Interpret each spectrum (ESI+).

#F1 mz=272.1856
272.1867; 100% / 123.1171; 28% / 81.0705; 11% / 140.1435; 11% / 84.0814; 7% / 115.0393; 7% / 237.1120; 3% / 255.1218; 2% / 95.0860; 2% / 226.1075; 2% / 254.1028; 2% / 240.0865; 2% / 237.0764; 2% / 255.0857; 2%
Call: Ion C14H26NO4+, likely [M+H]+ of C14H25NO4; structure open. Observed at 212 s.
Peaks:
- 272.1867 precursor
- 140.1435 C9H18N+
- 123.1171 C9H15+
- 115.0393 C5H7O3+
- 95.0860 C7H11+
- 84.0814 C5H10N+
- 81.0705 C6H9+
Possible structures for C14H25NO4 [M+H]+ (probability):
- 0.09 CC1(C)CC(OC(=O)CCCC(=O)O)CC(C)(C)N1
- 0.06 COC(=O)CCC(=O)OC1CC(C)(C)NC(C)(C)C1
- 0.85 something else

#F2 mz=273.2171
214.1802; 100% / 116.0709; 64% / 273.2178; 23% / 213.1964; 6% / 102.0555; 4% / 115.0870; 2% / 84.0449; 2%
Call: Ion C14H29N2O3+, likely [M+H]+ of C14H28N2O3; structure open. Observed at 290 s.
Peaks:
- 273.2178 precursor
- 214.1802 C12H24NO2+ (C2H5NO lost)
- 213.1964 C12H25N2O+ (C2H4O2 lost)
- 116.0709 C5H10NO2+

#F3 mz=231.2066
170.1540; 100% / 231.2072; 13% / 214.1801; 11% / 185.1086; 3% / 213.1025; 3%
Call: Ion C12H27N2O2+, likely [M+H]+ of C12H26N2O2; structure open. Observed at 312 s.
Peaks:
- 231.2072 precursor
- 214.1801 C12H24NO2+ (NH3 lost)
- 170.1540 C10H20NO+ (C2H7NO lost)
Possible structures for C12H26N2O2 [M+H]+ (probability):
- 0.15 N-[2-(2-hydroxyethylamino)ethyl]octanamide, CCCCCCCC(=O)NCCNCCO
- 0.85 something else

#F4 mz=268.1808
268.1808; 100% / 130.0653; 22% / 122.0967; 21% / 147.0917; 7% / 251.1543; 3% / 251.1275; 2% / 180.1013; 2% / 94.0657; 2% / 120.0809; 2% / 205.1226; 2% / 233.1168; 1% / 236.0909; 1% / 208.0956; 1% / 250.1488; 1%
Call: Ion C17H22N3+, likely [M+H]+ of C17H21N3; structure open. Likely class: Benzene and substituted derivatives. Observed at 394 s.
Peaks:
- 268.1808 precursor
- 251.1543 C17H19N2+ (NH3 lost)
- 147.0917 C9H11N2+
- 130.0653 C9H8N+
- 122.0967 C8H12N+
- 120.0809 C8H10N+
- 94.0657 C6H8N+

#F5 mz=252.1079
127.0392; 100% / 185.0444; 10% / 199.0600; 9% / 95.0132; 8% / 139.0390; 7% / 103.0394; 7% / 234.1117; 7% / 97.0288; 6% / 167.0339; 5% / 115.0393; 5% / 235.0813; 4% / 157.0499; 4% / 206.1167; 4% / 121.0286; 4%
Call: Ion C9H18NO7+, likely [M+NH4]+ of C9H14O7; structure open. Observed at 57 s.
Peaks:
- 235.0813 C9H15O7+ (NH3 lost)
- 199.0600 C9H11O5+ (2 H2O + NH3 lost)
- 185.0444 C8H9O5+ (CH9NO2 lost)
- 167.0339 C8H7O4+ (CH11NO3 lost)
- 157.0499 C7H9O4+ (C2H9NO3 lost)
- 139.0390 C7H7O3+
- 127.0392 C6H7O3+
- 115.0393 C5H7O3+
- 103.0394 C4H7O3+
- 97.0288 C5H5O2+
- 95.0132 C5H3O2+

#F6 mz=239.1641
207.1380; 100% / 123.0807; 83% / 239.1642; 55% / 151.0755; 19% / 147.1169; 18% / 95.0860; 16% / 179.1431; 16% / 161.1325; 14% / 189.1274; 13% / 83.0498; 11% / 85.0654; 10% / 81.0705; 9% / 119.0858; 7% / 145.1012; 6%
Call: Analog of Methyl jasmonate (CCC=CCC1C(=O)CCC1CC(=O)OC); mass difference +14.0157, +CH2. Formula C14H22O3, [M+H]+. The link is tentative. Observed at 522 s.
Peaks:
- 239.1642 precursor
- 207.1380 C13H19O2+ (CH4O lost)
- 189.1274 C13H17O+ (CH6O2 lost)
- 179.1431 C12H19O+ (C2H4O2 lost)
- 161.1325 C12H17+ (C2H6O3 lost)
- 151.0755 C9H11O2+ (C5H12O lost)
- 147.1169 C11H15+ (C3H8O3 lost)
- 145.1012 C11H13+ (C3H10O3 lost)
- 123.0807 C8H11O+
- 119.0858 C9H11+
- 95.0860 C7H11+
- 85.0654 C5H9O+
- 83.0498 C5H7O+
- 81.0705 C6H9+

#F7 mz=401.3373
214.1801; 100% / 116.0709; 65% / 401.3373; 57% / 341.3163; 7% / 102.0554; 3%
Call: Ion C22H45N2O4+, likely [M+H]+ of C22H44N2O4; structure open. Observed at 430 s.
Peaks:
- 401.3373 precursor
- 341.3163 C20H41N2O2+ (C2H4O2 lost)
- 214.1801 C12H24NO2+
- 116.0709 C5H10NO2+

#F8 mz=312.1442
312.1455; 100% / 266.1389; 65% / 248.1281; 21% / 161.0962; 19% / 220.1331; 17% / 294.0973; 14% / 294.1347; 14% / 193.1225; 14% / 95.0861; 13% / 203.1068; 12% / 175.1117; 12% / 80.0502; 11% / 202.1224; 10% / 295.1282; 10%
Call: C15H21NO6, [M+H]+: 3-Pyrrolidineacetic acid, 2-carboxy-4-[(1Z,3E,5R)-5-carboxy-1-methyl-1,3-hexadien-1-yl]-, (2S,3S,4S)- or an isomer (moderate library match). CC(=CC=CC(C)C(=O)O)C1CNC(C(=O)O)C1CC(=O)O. Observed at 41 s.
Peaks:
- 312.1455 precursor
- 294.1347 C15H20NO5+ (H2O lost)
- 266.1389 C14H20NO4+ (CH2O2 lost)
- 248.1281 C14H18NO3+ (CH2O2 + H2O lost)
- 220.1331 C13H18NO2+ (C2H4O4 lost)
- 203.1068 C13H15O2+
- 202.1224 C13H16NO+
- 193.1225 C12H17O2+
- 175.1117 C12H15O+
- 161.0962 C11H13O+
- 95.0861 C7H11+
- 80.0502 C5H6N+

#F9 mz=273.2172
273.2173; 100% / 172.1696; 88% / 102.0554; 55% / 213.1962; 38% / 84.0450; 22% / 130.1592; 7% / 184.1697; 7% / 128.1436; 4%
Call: Ion C14H29N2O3+, likely [M+H]+ of C14H28N2O3; structure open. Observed at 360 s.
Peaks:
- 273.2173 precursor
- 213.1962 C12H25N2O+ (C2H4O2 lost)
- 184.1697 C11H22NO+ (C3H7NO2 lost)
- 172.1696 C10H22NO+
- 130.1592 C8H20N+
- 128.1436 C8H18N+
- 102.0554 C4H8NO2+
- 84.0450 C4H6NO+
Possible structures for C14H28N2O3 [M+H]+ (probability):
- 0.17 CCCCCCCCNC(=O)CCNCCC(=O)O (in silico)
- 0.83 something else

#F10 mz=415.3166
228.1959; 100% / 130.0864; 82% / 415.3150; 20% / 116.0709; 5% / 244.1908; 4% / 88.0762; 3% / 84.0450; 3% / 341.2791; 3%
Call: Level 4: C22H42N2O5 | [M+H]+. Observed at 504 s.
Peaks:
- 415.3150 precursor
- 244.1908 C13H26NO3+
- 228.1959 C13H26NO2+
- 130.0864 C6H12NO2+
- 116.0709 C5H10NO2+

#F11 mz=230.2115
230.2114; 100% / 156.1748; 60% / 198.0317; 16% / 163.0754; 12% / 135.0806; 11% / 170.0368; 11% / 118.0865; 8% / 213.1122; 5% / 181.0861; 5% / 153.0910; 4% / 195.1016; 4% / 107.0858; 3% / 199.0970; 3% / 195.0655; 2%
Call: Ion C13H28NO2+, likely [M+H]+ of C13H27NO2; structure open. Observed at 357 s.
Peaks:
- 230.2114 precursor
- 156.1748 C10H22N+ (C3H6O2 lost)
- 118.0865 C5H12NO2+
- 107.0858 C8H11+

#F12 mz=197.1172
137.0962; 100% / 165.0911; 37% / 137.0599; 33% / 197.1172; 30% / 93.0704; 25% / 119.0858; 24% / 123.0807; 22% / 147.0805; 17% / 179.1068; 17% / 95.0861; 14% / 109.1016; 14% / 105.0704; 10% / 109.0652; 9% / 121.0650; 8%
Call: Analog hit: Methyl jasmonate | CCC=CCC1C(=O)CCC1CC(=O)OC | [M+H]+ | delta -28.0313 | -C2H4. Formula C11H16O3, [M+H]+. The scaffold is a hypothesis. Observed at 376 s.
Peaks:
- 197.1172 precursor
- 179.1068 C11H15O2+ (H2O lost)
- 165.0911 C10H13O2+ (CH4O lost)
- 147.0805 C10H11O+ (CH6O2 lost)
- 137.0962 C9H13O+ (C2H4O2 lost)
- 137.0599 C8H9O2+ (C3H8O lost)
- 123.0807 C8H11O+ (C3H6O2 lost)
- 121.0650 C8H9O+ (C3H8O2 lost)
- 119.0858 C9H11+ (C2H6O3 lost)
- 109.1016 C8H13+ (C3H4O3 lost)
- 109.0652 C7H9O+ (C4H8O2 lost)
- 105.0704 C8H9+ (C3H8O3 lost)
- 95.0861 C7H11+
- 93.0704 C7H9+

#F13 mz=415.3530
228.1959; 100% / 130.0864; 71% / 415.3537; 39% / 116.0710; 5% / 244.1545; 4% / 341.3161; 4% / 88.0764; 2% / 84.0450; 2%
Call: Tentative composition C23H47N2O4+. Observed at 486 s.
Peaks:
- 415.3537 precursor
- 244.1545 C12H22NO4+
- 228.1959 C13H26NO2+
- 130.0864 C6H12NO2+
- 116.0710 C5H10NO2+

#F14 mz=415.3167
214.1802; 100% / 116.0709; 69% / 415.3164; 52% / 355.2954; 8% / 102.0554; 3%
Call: Ion C22H43N2O5+, likely [M+H]+ of C22H42N2O5; structure open. Observed at 428 s.
Peaks:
- 415.3164 precursor
- 355.2954 C20H39N2O3+ (C2H4O2 lost)
- 214.1802 C12H24NO2+
- 116.0709 C5H10NO2+

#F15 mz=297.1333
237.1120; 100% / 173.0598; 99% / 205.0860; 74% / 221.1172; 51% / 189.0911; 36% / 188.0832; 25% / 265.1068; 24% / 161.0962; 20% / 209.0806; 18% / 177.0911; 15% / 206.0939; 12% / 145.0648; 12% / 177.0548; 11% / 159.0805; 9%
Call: Ion C15H21O6+, likely [M+H]+ of C15H20O6; structure open. Observed at 523 s.
Peaks:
- 237.1120 C13H17O4+ (C2H4O2 lost)
- 221.1172 C13H17O3+ (C2H4O3 lost)
- 209.0806 C11H13O4+ (C4H8O2 lost)
- 206.0939 C12H14O3+•
- 205.0860 C12H13O3+ (C3H8O3 lost)
- 189.0911 C12H13O2+
- 188.0832 C12H12O2+•
- 177.0911 C11H13O2+
- 177.0548 C10H9O3+
- 161.0962 C11H13O+
- 159.0805 C11H11O+
- 145.0648 C10H9O+

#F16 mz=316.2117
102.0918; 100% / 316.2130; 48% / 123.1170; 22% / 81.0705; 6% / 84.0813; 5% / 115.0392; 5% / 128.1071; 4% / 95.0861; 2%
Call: Ion C16H30NO5+, likely [M+H]+ of C16H29NO5; structure open. Likely class: Fatty Acyls. Observed at 60 s.
Peaks:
- 316.2130 precursor
- 128.1071 C7H14NO+
- 123.1170 C9H15+
- 115.0392 C5H7O3+
- 102.0918 C5H12NO+
- 84.0813 C5H10N+
- 81.0705 C6H9+
Possible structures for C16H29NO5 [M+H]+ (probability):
- 0.07 COC(=O)CCC(=O)OCCN1C(C)(C)CC(O)CC1(C)C
- 0.03 CC1(C)CC(OC(=O)CCCC(=O)O)CC(C)(C)N1CCO (in silico)
- 0.03 COC(=O)CCC(=O)OC1CC(C)(C)N(CCO)C(C)(C)C1 (in silico)
- 0.87 something else

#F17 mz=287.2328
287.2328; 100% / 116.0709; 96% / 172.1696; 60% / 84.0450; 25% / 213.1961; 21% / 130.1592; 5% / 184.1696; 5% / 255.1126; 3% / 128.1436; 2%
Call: Ion C15H31N2O3+, likely [M+H]+ of C15H30N2O3; structure open. Likely class: Carboxylic acids and derivatives. Observed at 396 s.
Peaks:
- 287.2328 precursor
- 213.1961 C12H25N2O+ (C3H6O2 lost)
- 184.1696 C11H22NO+
- 172.1696 C10H22NO+
- 130.1592 C8H20N+
- 116.0709 C5H10NO2+
- 84.0450 C4H6NO+

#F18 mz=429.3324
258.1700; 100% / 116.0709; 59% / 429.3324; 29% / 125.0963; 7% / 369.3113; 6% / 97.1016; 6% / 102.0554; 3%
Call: Tentative composition C23H45N2O5+. Observed at 502 s.
Peaks:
- 429.3324 precursor
- 369.3113 C21H41N2O3+ (C2H4O2 lost)
- 258.1700 C13H24NO4+
- 125.0963 C8H13O+
- 116.0709 C5H10NO2+
- 97.1016 C7H13+

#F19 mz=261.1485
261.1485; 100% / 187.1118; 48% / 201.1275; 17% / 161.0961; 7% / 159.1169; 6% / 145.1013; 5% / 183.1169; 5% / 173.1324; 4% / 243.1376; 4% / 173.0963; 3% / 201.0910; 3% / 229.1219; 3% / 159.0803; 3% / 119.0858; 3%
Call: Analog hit: Leucodin | CC1=C2C(=O)CC(C)=C2C2OC(=O)C(C)C2CC1 | [M+H]+ | delta +14.0157 | +CH2. Ion C16H21O3+, neutral C16H20O3. The scaffold is a hypothesis. Observed at 515 s.
Peaks:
- 261.1485 precursor
- 201.1275 C14H17O+ (C2H4O2 lost)
- 187.1118 C13H15O+ (C3H6O2 lost)
- 183.1169 C14H15+ (C2H6O3 lost)
- 173.1324 C13H17+ (C3H4O3 lost)
- 173.0963 C12H13O+ (C4H8O2 lost)
- 161.0961 C11H13O+
- 159.1169 C12H15+
- 159.0803 C11H11O+
- 145.1013 C11H13+
- 119.0858 C9H11+

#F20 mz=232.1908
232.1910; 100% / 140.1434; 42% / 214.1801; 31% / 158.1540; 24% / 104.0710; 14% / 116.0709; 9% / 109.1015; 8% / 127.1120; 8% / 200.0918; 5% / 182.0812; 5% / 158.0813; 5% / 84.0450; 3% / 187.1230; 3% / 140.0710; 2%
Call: Ion C12H26NO3+, likely [M+H]+ of C12H25NO3; structure open. Observed at 191 s.
Peaks:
- 232.1910 precursor
- 214.1801 C12H24NO2+ (H2O lost)
- 158.1540 C9H20NO+ (C3H6O2 lost)
- 140.1434 C9H18N+ (C3H8O3 lost)
- 127.1120 C8H15O+
- 116.0709 C5H10NO2+
- 109.1015 C8H13+
- 104.0710 C4H10NO2+
- 84.0450 C4H6NO+

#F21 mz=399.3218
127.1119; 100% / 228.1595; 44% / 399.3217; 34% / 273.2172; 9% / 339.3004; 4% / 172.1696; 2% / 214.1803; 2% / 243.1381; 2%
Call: Tentative composition C22H43N2O4+. Observed at 489 s.
Peaks:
- 399.3217 precursor
- 228.1595 C12H22NO3+
- 127.1119 C8H15O+

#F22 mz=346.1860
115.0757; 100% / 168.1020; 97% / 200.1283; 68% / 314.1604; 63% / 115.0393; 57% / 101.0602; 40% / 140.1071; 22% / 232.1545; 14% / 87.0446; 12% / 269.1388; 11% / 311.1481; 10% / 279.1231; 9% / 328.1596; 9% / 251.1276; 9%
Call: Ion formula C16H28NO7+; adduct and structure open. Observed at 407 s.
Peaks:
- 314.1604 C15H24NO6+ (CH4O lost)
- 279.1231 C15H19O5+ (CH9NO2 lost)
- 269.1388 C14H21O5+ (C2H7NO2 lost)
- 232.1545 C11H22NO4+
- 200.1283 C10H18NO3+
- 168.1020 C9H14NO2+
- 115.0757 C6H11O2+
- 115.0393 C5H7O3+
- 101.0602 C5H9O2+
- 87.0446 C4H7O2+

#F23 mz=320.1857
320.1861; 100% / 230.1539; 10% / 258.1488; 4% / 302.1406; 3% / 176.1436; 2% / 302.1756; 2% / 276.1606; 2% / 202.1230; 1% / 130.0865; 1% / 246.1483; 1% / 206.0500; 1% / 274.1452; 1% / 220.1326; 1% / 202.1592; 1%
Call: Tentative composition C18H26NO4+. Observed at 40 s.
Peaks:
- 320.1861 precursor
- 302.1756 C18H24NO3+ (H2O lost)
- 276.1606 C16H22NO3+ (C2H4O lost)
- 274.1452 C16H20NO3+ (C2H6O lost)
- 258.1488 C16H20NO2+ (C2H6O2 lost)
- 230.1539 C15H20NO+ (C3H6O3 lost)
- 202.1592 C14H20N+
- 202.1230 C13H16NO+
- 176.1436 C12H18N+
- 130.0865 C6H12NO2+

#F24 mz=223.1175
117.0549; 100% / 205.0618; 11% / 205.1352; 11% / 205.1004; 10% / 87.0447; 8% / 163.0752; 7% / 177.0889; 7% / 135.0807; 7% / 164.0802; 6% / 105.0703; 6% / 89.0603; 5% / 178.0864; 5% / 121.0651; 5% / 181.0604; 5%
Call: Ion C9H19O6+, likely [M+H]+ of C9H18O6; structure open. Observed at 172 s.
Peaks:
- 121.0651 C8H9O+
- 117.0549 C5H9O3+
- 105.0703 C8H9+
- 89.0603 C4H9O2+
- 87.0447 C4H7O2+

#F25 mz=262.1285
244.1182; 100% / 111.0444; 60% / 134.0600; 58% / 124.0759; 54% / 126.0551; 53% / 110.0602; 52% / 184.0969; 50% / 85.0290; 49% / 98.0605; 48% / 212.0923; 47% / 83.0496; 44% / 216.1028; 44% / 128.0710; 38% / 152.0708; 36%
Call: Ion formula C11H20NO6+; adduct and structure open. Observed at 61 s.
Peaks:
- 244.1182 C11H18NO5+ (H2O lost)
- 212.0923 C10H14NO4+ (CH6O2 lost)
- 184.0969 C9H14NO3+ (C2H6O3 lost)
- 152.0708 C8H10NO2+
- 134.0600 C8H8NO+
- 128.0710 C6H10NO2+
- 126.0551 C6H8NO2+
- 124.0759 C7H10NO+
- 111.0444 C6H7O2+
- 110.0602 C6H8NO+
- 98.0605 C5H8NO+
- 85.0290 C4H5O2+
- 83.0496 C5H7O+

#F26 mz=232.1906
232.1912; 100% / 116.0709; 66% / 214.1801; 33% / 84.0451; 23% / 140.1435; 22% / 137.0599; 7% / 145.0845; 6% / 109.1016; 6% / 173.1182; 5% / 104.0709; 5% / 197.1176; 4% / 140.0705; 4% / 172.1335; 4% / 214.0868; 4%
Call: Ion C12H26NO3+, likely [M+H]+ of C12H25NO3; structure open. Observed at 272 s.
Peaks:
- 232.1912 precursor
- 214.1801 C12H24NO2+ (H2O lost)
- 173.1182 C9H17O3+ (C3H9N lost)
- 172.1335 C9H18NO2+ (C3H8O lost)
- 140.1435 C9H18N+ (C3H8O3 lost)
- 116.0709 C5H10NO2+
- 109.1016 C8H13+
- 104.0709 C4H10NO2+
- 84.0451 C4H6NO+

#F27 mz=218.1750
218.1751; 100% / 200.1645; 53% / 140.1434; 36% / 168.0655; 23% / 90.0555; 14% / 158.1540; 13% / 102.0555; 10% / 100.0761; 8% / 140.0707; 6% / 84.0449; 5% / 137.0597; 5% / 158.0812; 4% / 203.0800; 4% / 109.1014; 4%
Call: Ion C11H24NO3+, likely [M+H]+ of C11H23NO3; structure open. Likely class: Carboxylic acids and derivatives. Observed at 153 s.
Peaks:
- 218.1751 precursor
- 200.1645 C11H22NO2+ (H2O lost)
- 158.1540 C9H20NO+ (C2H4O2 lost)
- 140.1434 C9H18N+ (C2H6O3 lost)
- 109.1014 C8H13+
- 102.0555 C4H8NO2+
- 100.0761 C5H10NO+
- 90.0555 C3H8NO2+
- 84.0449 C4H6NO+

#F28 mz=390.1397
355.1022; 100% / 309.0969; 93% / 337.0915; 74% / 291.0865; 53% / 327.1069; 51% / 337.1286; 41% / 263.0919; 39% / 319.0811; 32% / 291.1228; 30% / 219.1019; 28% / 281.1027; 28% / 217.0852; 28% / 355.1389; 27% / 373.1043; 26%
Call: Not annotated. Observed at 167 s.

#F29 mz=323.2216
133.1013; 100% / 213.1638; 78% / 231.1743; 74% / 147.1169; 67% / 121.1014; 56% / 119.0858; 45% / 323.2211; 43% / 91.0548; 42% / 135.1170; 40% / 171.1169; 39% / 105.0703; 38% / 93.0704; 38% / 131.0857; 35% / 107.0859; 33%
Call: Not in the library, but it fragments like Dihydrotestosterone (CC12CCC3C(CCC4CC(=O)CCC43C)C1CCC2O) offset by +31.9898 = +O2. Ion C19H31O4+, neutral C19H30O4. Treat the relationship as a lead only. Observed at 550 s.
Peaks:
- 323.2211 precursor
- 213.1638 C16H21+
- 171.1169 C13H15+
- 147.1169 C11H15+
- 135.1170 C10H15+
- 133.1013 C10H13+
- 131.0857 C10H11+
- 121.1014 C9H13+
- 119.0858 C9H11+
- 107.0859 C8H11+
- 105.0703 C8H9+
- 93.0704 C7H9+
- 91.0548 C7H7+

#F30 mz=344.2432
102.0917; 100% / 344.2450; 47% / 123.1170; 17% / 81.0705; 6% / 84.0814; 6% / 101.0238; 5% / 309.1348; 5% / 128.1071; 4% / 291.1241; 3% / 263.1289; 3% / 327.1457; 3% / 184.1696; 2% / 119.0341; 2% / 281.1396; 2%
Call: Ion C18H34NO5+, likely [M+H]+ of C18H33NO5; structure open. Observed at 294 s.
Peaks:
- 344.2450 precursor
- 128.1071 C7H14NO+
- 123.1170 C9H15+
- 102.0917 C5H12NO+
- 101.0238 C4H5O3+
- 84.0814 C5H10N+
- 81.0705 C6H9+
Possible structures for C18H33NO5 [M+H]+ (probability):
- 0.07 CCCOC(=O)CCC(=O)OC1CC(C)(C)N(CCO)C(C)(C)C1 (in silico)
- 0.04 CC(C)OC(=O)CCC(=O)OC1CC(C)(C)N(CCO)C(C)(C)C1 (in silico)
- 0.89 something else

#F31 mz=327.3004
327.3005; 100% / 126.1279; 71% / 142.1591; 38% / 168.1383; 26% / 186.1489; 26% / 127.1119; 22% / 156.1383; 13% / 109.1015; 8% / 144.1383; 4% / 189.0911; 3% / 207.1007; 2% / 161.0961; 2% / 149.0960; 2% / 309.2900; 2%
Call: Ion C19H39N2O2+, likely [M+H]+ of C19H38N2O2; structure open. Observed at 458 s.
Peaks:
- 327.3005 precursor
- 186.1489 C10H20NO2+
- 168.1383 C10H18NO+
- 156.1383 C9H18NO+
- 144.1383 C8H18NO+
- 142.1591 C9H20N+
- 127.1119 C8H15O+
- 126.1279 C8H16N+
- 109.1015 C8H13+

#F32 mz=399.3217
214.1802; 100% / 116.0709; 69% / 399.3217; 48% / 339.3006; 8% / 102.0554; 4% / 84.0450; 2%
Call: Tentative composition C22H43N2O4+. Observed at 440 s.
Peaks:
- 399.3217 precursor
- 339.3006 C20H39N2O2+ (C2H4O2 lost)
- 214.1802 C12H24NO2+
- 116.0709 C5H10NO2+

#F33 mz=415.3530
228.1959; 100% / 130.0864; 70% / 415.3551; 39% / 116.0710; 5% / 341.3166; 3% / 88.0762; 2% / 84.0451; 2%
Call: Tentative composition C23H47N2O4+. Observed at 506 s.
Peaks:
- 415.3551 precursor
- 228.1959 C13H26NO2+
- 130.0864 C6H12NO2+
- 116.0710 C5H10NO2+

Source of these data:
Source given for the study: environmental samples
Mass spectrometer: Q Exactive
Preparation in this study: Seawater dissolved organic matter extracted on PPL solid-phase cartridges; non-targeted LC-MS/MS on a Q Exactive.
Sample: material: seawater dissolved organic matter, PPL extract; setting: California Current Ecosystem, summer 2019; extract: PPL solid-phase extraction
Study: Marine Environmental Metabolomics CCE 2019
